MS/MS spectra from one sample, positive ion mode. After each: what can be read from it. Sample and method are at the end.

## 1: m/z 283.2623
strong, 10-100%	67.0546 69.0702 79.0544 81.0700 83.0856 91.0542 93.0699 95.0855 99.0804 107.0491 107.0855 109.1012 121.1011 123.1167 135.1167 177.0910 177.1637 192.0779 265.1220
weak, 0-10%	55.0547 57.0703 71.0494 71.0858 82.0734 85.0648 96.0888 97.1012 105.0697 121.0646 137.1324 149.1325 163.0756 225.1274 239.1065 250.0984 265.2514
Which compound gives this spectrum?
C18H35O2+; most likely C18H34O2 as [M+H]+. No structure assigned. It comes off at 4.6 min.
Peak formulas, by exact mass: 265.2514 C18H33O+ (loss of H2O); 149.1325 C11H17+; 137.1324 C10H17+; 135.1167 C10H15+; 123.1167 C9H15+; 121.1011 C9H13+; 109.1012 C8H13+; 107.0855 C8H11+; 105.0697 C8H9+; 99.0804 C6H11O+; 97.1012 C7H13+; 95.0855 C7H11+; 93.0699 C7H9+; 91.0542 C7H7+; 85.0648 C5H9O+; 83.0856 C6H11+; 81.0700 C6H9+; 79.0544 C6H7+; 71.0858 C5H11+; 71.0494 C4H7O+; 69.0702 C5H9+; 67.0546 C5H7+; 57.0703 C4H9+; 55.0547 C4H7+

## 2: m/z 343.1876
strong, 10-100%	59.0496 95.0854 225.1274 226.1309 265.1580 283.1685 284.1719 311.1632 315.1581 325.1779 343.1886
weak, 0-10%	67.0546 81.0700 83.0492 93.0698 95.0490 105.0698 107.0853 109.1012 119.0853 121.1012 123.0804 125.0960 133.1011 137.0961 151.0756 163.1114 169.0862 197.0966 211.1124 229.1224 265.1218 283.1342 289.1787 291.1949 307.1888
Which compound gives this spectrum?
The ion is C21H27O4+. Class: Prenol lipids. It comes off at 4.4 min.
Peak formulas, by exact mass: 343.1886 C21H27O4+ precursor; 315.1581 C19H23O4+ (loss of C2H4); 311.1632 C20H23O3+ (loss of CH4O); 289.1787 C18H25O3+ (loss of C3H2O); 283.1685 C19H23O2+ (loss of C2H4O2); 283.1342 C18H19O3+ (loss of C3H8O); 265.1580 C19H21O+ (loss of C2H6O3); 265.1218 C18H17O2+ (loss of C3H10O2); 229.1224 C15H17O2+; 225.1274 C16H17O+; 211.1124 C15H15O+; 197.0966 C14H13O+; 169.0862 C9H13O3+; 163.1114 C11H15O+; 151.0756 C9H11O2+; 137.0961 C9H13O+; 133.1011 C10H13+; 125.0960 C8H13O+; 123.0804 C8H11O+; 121.1012 C9H13+; 119.0853 C9H11+; 109.1012 C8H13+; 107.0853 C8H11+; 105.0698 C8H9+; 95.0854 C7H11+; 95.0490 C6H7O+; 93.0698 C7H9+; 83.0492 C5H7O+; 81.0700 C6H9+; 67.0546 C5H7+; 59.0496 C3H7O+

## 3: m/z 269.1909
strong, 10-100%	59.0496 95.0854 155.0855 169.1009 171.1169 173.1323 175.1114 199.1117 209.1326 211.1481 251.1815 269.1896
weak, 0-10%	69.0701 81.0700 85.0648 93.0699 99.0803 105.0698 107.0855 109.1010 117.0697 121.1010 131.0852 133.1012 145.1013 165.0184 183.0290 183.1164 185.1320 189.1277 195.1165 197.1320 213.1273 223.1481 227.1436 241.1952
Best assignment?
The ion is C19H25O+. It comes off at 4.4 min.
Peak formulas, by exact mass: 269.1896 C19H25O+ precursor; 241.1952 C18H25+ (loss of CO); 227.1436 C16H19O+ (loss of C3H6); 223.1481 C17H19+ (loss of C2H6O); 213.1273 C15H17O+ (loss of C4H8); 211.1481 C16H19+ (loss of C3H6O); 209.1326 C16H17+ (loss of C3H8O); 199.1117 C14H15O+ (loss of C5H10); 197.1320 C15H17+ (loss of C4H8O); 195.1165 C15H15+ (loss of C4H10O); 189.1277 C13H17O+ (loss of C6H8); 185.1320 C14H17+ (loss of C5H8O); 183.1164 C14H15+ (loss of C5H10O); 175.1114 C12H15O+ (loss of C7H10); 173.1323 C13H17+ (loss of C6H8O); 171.1169 C13H15+ (loss of C6H10O); 169.1009 C13H13+; 155.0855 C12H11+; 145.1013 C11H13+; 133.1012 C10H13+; 131.0852 C10H11+; 121.1010 C9H13+; 117.0697 C9H9+; 109.1010 C8H13+; 107.0855 C8H11+; 105.0698 C8H9+; 99.0803 C6H11O+; 95.0854 C7H11+; 93.0699 C7H9+; 85.0648 C5H9O+; 81.0700 C6H9+; 69.0701 C5H9+; 59.0496 C3H7O+

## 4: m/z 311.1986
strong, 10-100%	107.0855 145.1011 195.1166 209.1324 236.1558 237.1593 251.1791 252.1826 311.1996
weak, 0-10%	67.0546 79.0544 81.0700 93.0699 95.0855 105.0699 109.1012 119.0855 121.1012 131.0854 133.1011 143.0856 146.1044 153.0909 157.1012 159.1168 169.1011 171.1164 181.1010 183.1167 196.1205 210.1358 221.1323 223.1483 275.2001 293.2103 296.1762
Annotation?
The ion is C21H27O2+. It comes off at 4.5 min.
Peak formulas, by exact mass: 311.1996 C21H27O2+ precursor; 251.1791 C19H23+ (loss of C2H4O2); 236.1558 C18H20+•; 223.1483 C17H19+ (loss of C4H8O2); 221.1323 C17H17+ (loss of C4H10O2); 209.1324 C16H17+; 195.1166 C15H15+; 183.1167 C14H15+; 181.1010 C14H13+; 169.1011 C13H13+; 157.1012 C12H13+; 145.1011 C11H13+; 133.1011 C10H13+; 131.0854 C10H11+; 119.0855 C9H11+; 107.0855 C8H11+; 95.0855 C7H11+; 93.0699 C7H9+; 81.0700 C6H9+
Chance of each structure: 0.20 Methyl 7,15-dihydroxydehydroabietate, COC(=O)C1(C)CCCC2(C)c3ccc(C(C)(C)O)cc3C(O)CC12 as [M+H-2H2O]+; 0.17 COC(=O)C1(C)CCCC2(C)C1=CC(O)c1cc(C(C)C)ccc12 as [M+H-H2O]+; 0.63 other

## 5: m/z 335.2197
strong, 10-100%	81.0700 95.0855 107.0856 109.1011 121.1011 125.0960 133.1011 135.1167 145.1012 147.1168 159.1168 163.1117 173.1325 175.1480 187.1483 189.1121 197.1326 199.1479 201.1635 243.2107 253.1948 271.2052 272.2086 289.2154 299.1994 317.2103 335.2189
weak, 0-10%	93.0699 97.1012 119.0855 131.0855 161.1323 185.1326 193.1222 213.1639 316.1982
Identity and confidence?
C20H30O4, [M+H]+: C=CC1(C)CC(O)C2(CCC3C(C)(C(=O)O)CCCC3(C)C2=O)C1 or an isomer (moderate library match). It comes off at 4.6 min.
Peak formulas, by exact mass: 335.2189 C20H31O4+ precursor; 317.2103 C20H29O3+ (loss of H2O); 299.1994 C20H27O2+ (loss of 2 H2O); 289.2154 C19H29O2+ (loss of CH2O2); 271.2052 C19H27O+ (loss of CH2O2 + H2O); 253.1948 C19H25+ (loss of CH6O4); 243.2107 C18H27+ (loss of C2H4O4); 213.1639 C16H21+; 201.1635 C15H21+; 193.1222 C12H17O2+; 187.1483 C14H19+; 173.1325 C13H17+; 163.1117 C11H15O+; 161.1323 C12H17+; 159.1168 C12H15+; 147.1168 C11H15+; 145.1012 C11H13+; 135.1167 C10H15+; 133.1011 C10H13+; 131.0855 C10H11+; 125.0960 C8H13O+; 121.1011 C9H13+; 119.0855 C9H11+; 109.1011 C8H13+; 107.0856 C8H11+

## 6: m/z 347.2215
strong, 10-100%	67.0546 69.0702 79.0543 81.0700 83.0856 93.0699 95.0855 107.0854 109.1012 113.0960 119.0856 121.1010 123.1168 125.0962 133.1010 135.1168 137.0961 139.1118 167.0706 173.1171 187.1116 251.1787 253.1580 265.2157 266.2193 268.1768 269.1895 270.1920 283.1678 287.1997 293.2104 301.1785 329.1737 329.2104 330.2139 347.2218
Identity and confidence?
C21H31O4+; most likely C21H30O4 as [M+H]+. No structure assigned. It comes off at 4.6 min.
Peak formulas, by exact mass: 347.2218 C21H31O4+ precursor; 329.2104 C21H29O3+ (loss of H2O); 301.1785 C19H25O3+ (loss of C2H6O); 293.2104 C18H29O3+ (loss of C3H2O); 287.1997 C19H27O2+ (loss of C2H4O2); 283.1678 C19H23O2+ (loss of C2H8O2); 269.1895 C19H25O+ (loss of C2H6O3); 265.2157 C17H29O2+ (loss of C4H2O2); 253.1580 C18H21O+ (loss of C3H10O3); 251.1787 C19H23+ (loss of C2H8O4); 187.1116 C13H15O+; 173.1171 C9H17O3+; 167.0706 C9H11O3+; 139.1118 C9H15O+; 137.0961 C9H13O+; 135.1168 C10H15+; 133.1010 C10H13+; 125.0962 C8H13O+; 123.1168 C9H15+; 121.1010 C9H13+; 119.0856 C9H11+; 113.0960 C7H13O+; 109.1012 C8H13+; 107.0854 C8H11+; 95.0855 C7H11+; 93.0699 C7H9+; 83.0856 C6H11+; 81.0700 C6H9+; 79.0543 C6H7+; 69.0702 C5H9+; 67.0546 C5H7+
Chance of each structure for C21H30O4 [M+H]+: 0.44 Methyl 7,15-dihydroxydehydroabietate, COC(=O)C1(C)CCCC2(C)c3ccc(C(C)(C)O)cc3C(O)CC12; 0.56 other

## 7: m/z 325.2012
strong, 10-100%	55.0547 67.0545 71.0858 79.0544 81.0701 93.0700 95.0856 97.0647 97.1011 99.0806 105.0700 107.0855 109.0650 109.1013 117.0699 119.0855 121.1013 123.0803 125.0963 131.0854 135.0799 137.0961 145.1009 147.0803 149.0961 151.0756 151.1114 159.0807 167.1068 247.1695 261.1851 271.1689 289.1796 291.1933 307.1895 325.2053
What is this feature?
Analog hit: FA 18:3;O2 | [M+H-H2O]+ | delta +31.9898 | +O2. Ion formula C18H29O5+. The link is tentative. It comes off at 4.3 min.
Peak formulas, by exact mass: 307.1895 C18H27O4+ (loss of H2O); 167.1068 C10H15O2+; 151.1114 C10H15O+; 151.0756 C9H11O2+; 149.0961 C10H13O+; 145.1009 C11H13+; 137.0961 C9H13O+; 135.0799 C9H11O+; 131.0854 C10H11+; 125.0963 C8H13O+; 123.0803 C8H11O+; 121.1013 C9H13+; 119.0855 C9H11+; 117.0699 C9H9+; 109.1013 C8H13+; 109.0650 C7H9O+; 107.0855 C8H11+; 105.0700 C8H9+; 97.1011 C7H13+; 97.0647 C6H9O+; 95.0856 C7H11+; 93.0700 C7H9+; 81.0701 C6H9+; 79.0544 C6H7+; 67.0545 C5H7+; 55.0547 C4H7+

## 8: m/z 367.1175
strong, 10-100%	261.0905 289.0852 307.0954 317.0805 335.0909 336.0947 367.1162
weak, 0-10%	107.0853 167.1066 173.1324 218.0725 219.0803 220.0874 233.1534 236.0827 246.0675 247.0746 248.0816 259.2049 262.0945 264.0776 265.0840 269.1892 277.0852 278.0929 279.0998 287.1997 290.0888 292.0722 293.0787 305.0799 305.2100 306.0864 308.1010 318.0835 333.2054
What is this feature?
C21H19O6+; most likely C21H18O6 as [M+H]+. No structure assigned. It comes off at 4.3 min.
Peak formulas, by exact mass: 367.1162 C21H19O6+ precursor; 335.0909 C20H15O5+ (loss of CH4O); 317.0805 C20H13O4+ (loss of CH6O2); 307.0954 C19H15O4+ (loss of C2H4O2); 289.0852 C19H13O3+ (loss of C2H6O3); 261.0905 C18H13O2+; 247.0746 C17H11O2+; 219.0803 C16H11O+

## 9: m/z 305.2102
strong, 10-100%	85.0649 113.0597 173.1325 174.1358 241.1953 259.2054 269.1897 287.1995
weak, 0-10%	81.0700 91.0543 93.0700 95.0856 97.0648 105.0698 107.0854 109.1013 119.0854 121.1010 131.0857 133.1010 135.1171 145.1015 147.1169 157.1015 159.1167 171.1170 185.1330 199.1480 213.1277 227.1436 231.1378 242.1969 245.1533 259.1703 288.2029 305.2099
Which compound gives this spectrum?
The ion is C19H29O3+. It comes off at 4.3 min.
Peak formulas, by exact mass: 305.2099 C19H29O3+ precursor; 287.1995 C19H27O2+ (loss of H2O); 269.1897 C19H25O+ (loss of 2 H2O); 259.2054 C18H27O+ (loss of CH2O2); 259.1703 C17H23O2+ (loss of C2H6O); 245.1533 C16H21O2+ (loss of C3H8O); 241.1953 C18H25+ (loss of CH2O2 + H2O); 231.1378 C15H19O2+ (loss of C4H10O); 227.1436 C16H19O+ (loss of C3H10O2); 199.1480 C15H19+; 185.1330 C14H17+; 173.1325 C13H17+; 171.1170 C13H15+; 159.1167 C12H15+; 157.1015 C12H13+; 147.1169 C11H15+; 145.1015 C11H13+; 135.1171 C10H15+; 133.1010 C10H13+; 131.0857 C10H11+; 121.1010 C9H13+; 119.0854 C9H11+; 113.0597 C6H9O2+; 109.1013 C8H13+; 107.0854 C8H11+; 105.0698 C8H9+; 97.0648 C6H9O+; 95.0856 C7H11+; 93.0700 C7H9+; 91.0543 C7H7+; 85.0649 C5H9O+; 81.0700 C6H9+

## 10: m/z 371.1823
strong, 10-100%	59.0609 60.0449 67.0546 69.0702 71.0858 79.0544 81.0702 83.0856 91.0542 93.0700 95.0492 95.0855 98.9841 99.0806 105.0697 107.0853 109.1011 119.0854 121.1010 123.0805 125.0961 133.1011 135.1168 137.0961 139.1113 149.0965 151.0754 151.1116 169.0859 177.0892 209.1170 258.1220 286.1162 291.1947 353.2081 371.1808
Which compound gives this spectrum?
The ion is C20H28NaO5+. Another ion of the same compound would help confirm this. It comes off at 4.6 min.
Peak formulas, by exact mass: 371.1808 C20H28NaO5+ precursor; 291.1947 C18H27O3+ (loss of C2HNaO2); 286.1162 C15H19NaO4+•; 258.1220 C14H19NaO3+•; 209.1170 C12H17O3+; 177.0892 C9H14NaO2+; 169.0859 C9H13O3+; 151.1116 C10H15O+; 151.0754 C9H11O2+; 149.0965 C10H13O+; 139.1113 C9H15O+; 137.0961 C9H13O+; 135.1168 C10H15+; 133.1011 C10H13+; 125.0961 C8H13O+; 123.0805 C8H11O+; 121.1010 C9H13+; 119.0854 C9H11+; 109.1011 C8H13+; 107.0853 C8H11+; 105.0697 C8H9+; 99.0806 C6H11O+; 95.0855 C7H11+; 95.0492 C6H7O+; 93.0700 C7H9+; 91.0542 C7H7+; 83.0856 C6H11+; 81.0702 C6H9+; 79.0544 C6H7+; 71.0858 C5H11+; 69.0702 C5H9+; 67.0546 C5H7+

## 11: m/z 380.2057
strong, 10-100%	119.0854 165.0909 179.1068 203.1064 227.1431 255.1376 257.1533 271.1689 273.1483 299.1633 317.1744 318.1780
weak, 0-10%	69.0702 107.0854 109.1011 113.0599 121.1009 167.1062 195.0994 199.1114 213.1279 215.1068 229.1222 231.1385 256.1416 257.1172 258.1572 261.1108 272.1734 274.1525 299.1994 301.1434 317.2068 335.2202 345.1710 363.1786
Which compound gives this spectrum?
C20H30NO6+; most likely C20H26O6 as [M+NH4]+. No structure assigned. It comes off at 4.3 min.
Peak formulas, by exact mass: 363.1786 C20H27O6+ (loss of NH3); 345.1710 C20H25O5+ (loss of H2O + NH3); 317.1744 C19H25O4+ (loss of CH5NO2); 301.1434 C18H21O4+ (loss of C2H9NO2); 299.1633 C19H23O3+ (loss of CH7NO3); 273.1483 C17H21O3+; 271.1689 C18H23O2+; 261.1108 C15H17O4+; 257.1533 C17H21O2+; 255.1376 C17H19O2+; 229.1222 C15H17O2+; 227.1431 C16H19O+; 215.1068 C14H15O2+; 203.1064 C13H15O2+; 199.1114 C14H15O+; 179.1068 C11H15O2+; 167.1062 C10H15O2+; 165.0909 C10H13O2+; 121.1009 C9H13+; 119.0854 C9H11+; 113.0599 C6H9O2+; 109.1011 C8H13+; 107.0854 C8H11+; 69.0702 C5H9+

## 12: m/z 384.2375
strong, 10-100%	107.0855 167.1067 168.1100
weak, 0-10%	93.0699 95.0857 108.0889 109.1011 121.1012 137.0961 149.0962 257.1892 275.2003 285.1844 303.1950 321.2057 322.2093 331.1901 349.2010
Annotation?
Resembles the [M+NH4]+ spectrum of 9-hydroxy-7-(2-hydroxypropan-2-yl)-1,4a-dimethyl-2,3,4,9,10,10a-hexahydrophenanthrene-1-carboxylic acid (CC(C)(O)c1ccc2c(c1)C(O)CC1C(C)(C(=O)O)CCCC21C, m/z 350.2326); the precursor differs by +H2O2. So [M+NH4]+ of C20H30O6. Likely change: two hydroxyls across a double bond. The formula is firmer than the structure. It comes off at 4.3 min.
Peak formulas, by exact mass: 349.2010 C20H29O5+ (loss of H2O + NH3); 331.1901 C20H27O4+ (loss of 2 H2O + NH3); 321.2057 C19H29O4+ (loss of CH5NO2); 303.1950 C19H27O3+ (loss of CH7NO3); 285.1844 C19H25O2+ (loss of CH9NO4); 275.2003 C18H27O2+; 167.1067 C10H15O2+; 149.0962 C10H13O+; 121.1012 C9H13+; 109.1011 C8H13+; 107.0855 C8H11+; 95.0857 C7H11+; 93.0699 C7H9+

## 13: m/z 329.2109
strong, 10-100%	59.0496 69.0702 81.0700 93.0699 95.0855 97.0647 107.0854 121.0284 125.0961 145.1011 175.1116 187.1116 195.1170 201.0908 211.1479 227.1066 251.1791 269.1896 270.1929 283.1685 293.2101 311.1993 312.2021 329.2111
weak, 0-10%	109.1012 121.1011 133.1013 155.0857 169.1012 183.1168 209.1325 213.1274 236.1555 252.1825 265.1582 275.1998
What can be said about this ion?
The ion is C21H29O3+. It comes off at 4.4 min.
Peak formulas, by exact mass: 329.2111 C21H29O3+ precursor; 311.1993 C21H27O2+ (loss of H2O); 283.1685 C19H23O2+ (loss of C2H6O); 275.1998 C18H27O2+ (loss of C3H2O); 269.1896 C19H25O+ (loss of C2H4O2); 265.1582 C19H21O+ (loss of C2H8O2); 251.1791 C19H23+ (loss of C2H6O3); 227.1066 C15H15O2+; 213.1274 C15H17O+; 211.1479 C16H19+; 209.1325 C16H17+; 201.0908 C13H13O2+; 195.1170 C15H15+; 187.1116 C13H15O+; 183.1168 C14H15+; 175.1116 C12H15O+; 169.1012 C13H13+; 155.0857 C12H11+; 145.1011 C11H13+; 133.1013 C10H13+; 125.0961 C8H13O+; 121.1011 C9H13+; 121.0284 C7H5O2+; 109.1012 C8H13+; 107.0854 C8H11+; 97.0647 C6H9O+; 95.0855 C7H11+; 93.0699 C7H9+; 81.0700 C6H9+; 69.0702 C5H9+; 59.0496 C3H7O+

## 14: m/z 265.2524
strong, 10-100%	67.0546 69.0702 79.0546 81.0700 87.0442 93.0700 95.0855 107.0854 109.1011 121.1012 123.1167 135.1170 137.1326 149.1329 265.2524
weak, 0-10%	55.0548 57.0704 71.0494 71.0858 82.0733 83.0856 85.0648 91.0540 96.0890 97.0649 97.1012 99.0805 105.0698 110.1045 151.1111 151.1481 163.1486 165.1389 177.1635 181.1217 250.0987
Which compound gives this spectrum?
The ion is C18H33O+. It comes off at 4.6 min.
Peak formulas, by exact mass: 265.2524 C18H33O+ precursor; 177.1635 C13H21+ (loss of C5H12O); 163.1486 C12H19+; 151.1481 C11H19+; 149.1329 C11H17+; 137.1326 C10H17+; 135.1170 C10H15+; 123.1167 C9H15+; 121.1012 C9H13+; 109.1011 C8H13+; 107.0854 C8H11+; 99.0805 C6H11O+; 97.1012 C7H13+; 95.0855 C7H11+; 93.0700 C7H9+; 85.0648 C5H9O+; 83.0856 C6H11+; 81.0700 C6H9+; 79.0546 C6H7+; 71.0858 C5H11+; 71.0494 C4H7O+; 69.0702 C5H9+; 67.0546 C5H7+; 57.0704 C4H9+; 55.0548 C4H7+

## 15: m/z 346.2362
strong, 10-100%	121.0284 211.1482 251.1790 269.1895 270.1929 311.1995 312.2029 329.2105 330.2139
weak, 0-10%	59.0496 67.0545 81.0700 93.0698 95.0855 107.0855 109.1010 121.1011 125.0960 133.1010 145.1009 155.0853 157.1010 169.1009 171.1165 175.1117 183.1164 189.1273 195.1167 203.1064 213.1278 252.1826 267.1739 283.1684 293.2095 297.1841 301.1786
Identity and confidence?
C21H32NO3+; most likely C21H28O3 as [M+NH4]+. No structure assigned. It comes off at 4.5 min.
Peak formulas, by exact mass: 329.2105 C21H29O3+ (loss of NH3); 311.1995 C21H27O2+ (loss of H2O + NH3); 297.1841 C20H25O2+ (loss of CH7NO); 269.1895 C19H25O+ (loss of C2H7NO2); 251.1790 C19H23+ (loss of C2H9NO3); 211.1482 C16H19+; 175.1117 C12H15O+; 155.0853 C12H11+; 121.0284 C7H5O2+; 107.0855 C8H11+; 95.0855 C7H11+; 81.0700 C6H9+; 59.0496 C3H7O+

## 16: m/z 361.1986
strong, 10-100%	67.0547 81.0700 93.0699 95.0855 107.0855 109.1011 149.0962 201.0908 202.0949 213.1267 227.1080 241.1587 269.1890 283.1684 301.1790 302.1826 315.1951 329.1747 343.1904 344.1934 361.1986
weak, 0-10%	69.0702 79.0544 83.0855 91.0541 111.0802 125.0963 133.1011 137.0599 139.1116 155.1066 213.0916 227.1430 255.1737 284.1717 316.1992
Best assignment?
C21H29O5+; most likely C21H28O5 as [M+H]+. No structure assigned. Class: Prenol lipids. It comes off at 4.6 min.
Peak formulas, by exact mass: 361.1986 C21H29O5+ precursor; 343.1904 C21H27O4+ (loss of H2O); 329.1747 C20H25O4+ (loss of CH4O); 315.1951 C20H27O3+ (loss of CH2O2); 301.1790 C19H25O3+ (loss of C2H4O2); 283.1684 C19H23O2+ (loss of C2H6O3); 269.1890 C19H25O+ (loss of C2H4O4); 255.1737 C18H23O+; 241.1587 C17H21O+; 227.1430 C16H19O+; 213.1267 C15H17O+; 213.0916 C14H13O2+; 201.0908 C13H13O2+; 155.1066 C9H15O2+; 149.0962 C10H13O+; 139.1116 C9H15O+; 133.1011 C10H13+; 125.0963 C8H13O+; 111.0802 C7H11O+; 109.1011 C8H13+; 107.0855 C8H11+; 95.0855 C7H11+; 93.0699 C7H9+; 91.0541 C7H7+; 83.0855 C6H11+; 81.0700 C6H9+; 79.0544 C6H7+; 69.0702 C5H9+; 67.0547 C5H7+
Chance of each structure for C21H28O5 [M+H]+: 0.07 COC(=O)C1(C)CCCC2(C)c3ccc(C(C)(C)OO)cc3C(=O)CC12; 0.05 COC(=O)C1(C)CCCC2(C)c3cc(OC)cc(CCO)c3C(=O)CC12; 0.88 other

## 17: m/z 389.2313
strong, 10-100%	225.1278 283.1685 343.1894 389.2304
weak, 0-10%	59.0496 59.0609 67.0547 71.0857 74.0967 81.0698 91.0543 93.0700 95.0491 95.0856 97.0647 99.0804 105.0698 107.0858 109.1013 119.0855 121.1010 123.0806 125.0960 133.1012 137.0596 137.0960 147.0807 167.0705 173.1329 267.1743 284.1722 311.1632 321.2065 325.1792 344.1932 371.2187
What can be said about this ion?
Ion formula probably C23H33O5+. It comes off at 4.4 min.
Peak formulas, by exact mass: 389.2304 C23H33O5+ precursor; 343.1894 C21H27O4+ (loss of C2H6O); 325.1792 C21H25O3+ (loss of C2H8O2); 321.2065 C19H29O4+ (loss of C4H4O); 311.1632 C20H23O3+ (loss of C3H10O2); 283.1685 C19H23O2+; 267.1743 C19H23O+; 225.1278 C16H17O+; 173.1329 C13H17+; 167.0705 C9H11O3+; 147.0807 C10H11O+; 137.0960 C9H13O+; 133.1012 C10H13+; 125.0960 C8H13O+; 123.0806 C8H11O+; 121.1010 C9H13+; 119.0855 C9H11+; 109.1013 C8H13+; 107.0858 C8H11+; 105.0698 C8H9+; 99.0804 C6H11O+; 97.0647 C6H9O+; 95.0856 C7H11+; 95.0491 C6H7O+; 93.0700 C7H9+; 91.0543 C7H7+; 81.0698 C6H9+; 71.0857 C5H11+; 67.0547 C5H7+; 59.0496 C3H7O+

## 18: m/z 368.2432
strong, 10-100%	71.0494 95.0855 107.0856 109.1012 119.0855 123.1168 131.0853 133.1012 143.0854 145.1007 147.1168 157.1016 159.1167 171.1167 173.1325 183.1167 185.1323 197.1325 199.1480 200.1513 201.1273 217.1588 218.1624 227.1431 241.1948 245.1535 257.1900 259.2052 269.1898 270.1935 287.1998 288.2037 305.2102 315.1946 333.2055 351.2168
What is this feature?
C20H34NO5+; most likely C20H30O5 as [M+NH4]+. No structure assigned. It comes off at 4.5 min.
Peak formulas, by exact mass: 351.2168 C20H31O5+ (loss of NH3); 333.2055 C20H29O4+ (loss of H2O + NH3); 315.1946 C20H27O3+ (loss of 2 H2O + NH3); 305.2102 C19H29O3+ (loss of CH5NO2); 287.1998 C19H27O2+ (loss of CH7NO3); 269.1898 C19H25O+ (loss of CH9NO4); 259.2052 C18H27O+; 257.1900 C18H25O+; 241.1948 C18H25+; 217.1588 C15H21O+; 201.1273 C14H17O+; 199.1480 C15H19+; 197.1325 C15H17+; 185.1323 C14H17+; 183.1167 C14H15+; 173.1325 C13H17+; 171.1167 C13H15+; 159.1167 C12H15+; 157.1016 C12H13+; 147.1168 C11H15+; 145.1007 C11H13+; 143.0854 C11H11+; 133.1012 C10H13+; 131.0853 C10H11+; 123.1168 C9H15+; 119.0855 C9H11+; 109.1012 C8H13+; 107.0856 C8H11+; 95.0855 C7H11+; 71.0494 C4H7O+

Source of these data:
Source: Mus musculus
MS platform: Q Exactive
Preparation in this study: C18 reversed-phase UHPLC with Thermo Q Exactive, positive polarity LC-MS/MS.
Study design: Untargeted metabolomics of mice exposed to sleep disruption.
Treatment: sleep disruption (group not specified)
Strain: C57BL/6N
Method: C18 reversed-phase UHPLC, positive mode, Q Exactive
Dataset: ONR MouseStudy
Repository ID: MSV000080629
